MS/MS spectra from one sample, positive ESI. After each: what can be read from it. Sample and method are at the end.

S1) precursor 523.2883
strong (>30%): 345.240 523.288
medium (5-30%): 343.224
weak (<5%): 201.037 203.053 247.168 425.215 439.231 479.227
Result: Likely formula C26H44O9 ([M+Na]+, ion C26H44NaO9+). Retention time: 5.5 min.
Annotated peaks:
523.288 = C26H44NaO9+ precursor
479.227 = C23H36NaO9+ (loss of C3H8)
425.215 = C20H34NaO8+ (loss of C6H10O)
345.240 = C20H34NaO3+ (loss of C6H10O6)
343.224 = C20H32NaO3+ (loss of C6H12O6)
247.168 = C14H24NaO2+
203.053 = C6H12NaO6+
201.037 = C6H10NaO6+

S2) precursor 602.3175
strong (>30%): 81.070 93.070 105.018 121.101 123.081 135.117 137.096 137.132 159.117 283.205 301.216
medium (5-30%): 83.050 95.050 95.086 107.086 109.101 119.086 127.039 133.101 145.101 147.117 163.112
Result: Likely formula C29H44O12 ([M+NH4]+, ion C29H48NO12+). Retention time: 5.5 min.
Annotated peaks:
301.216 = C20H29O2+
283.205 = C20H27O+
163.112 = C11H15O+
159.117 = C12H15+
147.117 = C11H15+
145.101 = C11H13+
137.132 = C10H17+
137.096 = C9H13O+
135.117 = C10H15+
133.101 = C10H13+
127.039 = C6H7O3+
123.081 = C8H11O+
121.101 = C9H13+
119.086 = C9H11+
109.101 = C8H13+
107.086 = C8H11+
105.018 = C3H5O4+
95.086 = C7H11+
95.050 = C6H7O+
93.070 = C7H9+
83.050 = C5H7O+
81.070 = C6H9+

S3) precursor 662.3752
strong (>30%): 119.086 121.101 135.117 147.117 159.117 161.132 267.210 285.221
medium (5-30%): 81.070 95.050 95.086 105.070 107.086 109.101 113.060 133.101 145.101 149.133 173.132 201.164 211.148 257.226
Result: Likely formula C32H52O13 ([M+NH4]+, ion C32H56NO13+). Retention time: 5.6 min.
Annotated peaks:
285.221 = C20H29O+
267.210 = C20H27+
257.226 = C19H29+
211.148 = C16H19+
201.164 = C15H21+
173.132 = C13H17+
161.132 = C12H17+
159.117 = C12H15+
149.133 = C11H17+
147.117 = C11H15+
145.101 = C11H13+
135.117 = C10H15+
133.101 = C10H13+
121.101 = C9H13+
119.086 = C9H11+
113.060 = C6H9O2+
109.101 = C8H13+
107.086 = C8H11+
105.070 = C8H9+
95.086 = C7H11+
95.050 = C6H7O+
81.070 = C6H9+

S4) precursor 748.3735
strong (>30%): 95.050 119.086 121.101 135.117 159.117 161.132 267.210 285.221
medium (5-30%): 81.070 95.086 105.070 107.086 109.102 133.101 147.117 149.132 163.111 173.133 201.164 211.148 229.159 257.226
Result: Likely formula C35H54O16 ([M+NH4]+, ion C35H58NO16+). Retention time: 5.7 min.
Annotated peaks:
285.221 = C20H29O+
267.210 = C20H27+
257.226 = C19H29+
229.159 = C16H21O+
211.148 = C16H19+
201.164 = C15H21+
173.133 = C13H17+
163.111 = C11H15O+
161.132 = C12H17+
159.117 = C12H15+
149.132 = C11H17+
147.117 = C11H15+
135.117 = C10H15+
133.101 = C10H13+
121.101 = C9H13+
119.086 = C9H11+
109.102 = C8H13+
107.086 = C8H11+
105.070 = C8H9+
95.086 = C7H11+
95.050 = C6H7O+
81.070 = C6H9+

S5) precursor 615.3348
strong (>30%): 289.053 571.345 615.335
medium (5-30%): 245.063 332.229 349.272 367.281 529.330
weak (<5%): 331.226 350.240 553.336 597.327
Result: Likely formula C29H52O12 ([M+Na]+, ion C29H52NaO12+). Retention time: 5.8 min.
Annotated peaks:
615.335 = C29H52NaO12+ precursor
597.327 = C29H50NaO11+ (loss of H2O)
571.345 = C28H52NaO10+ (loss of CO2)
553.336 = C28H50NaO9+ (loss of CH2O3)
367.281 = C20H40NaO4+
349.272 = C20H38NaO3+
289.053 = C9H14NaO9+
245.063 = C8H14NaO7+

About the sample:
Species: Pachypodium succulentum
Instrument: Orbitrap Fusion
Material: leaf
Setting: botanical garden, adult live plants
Project: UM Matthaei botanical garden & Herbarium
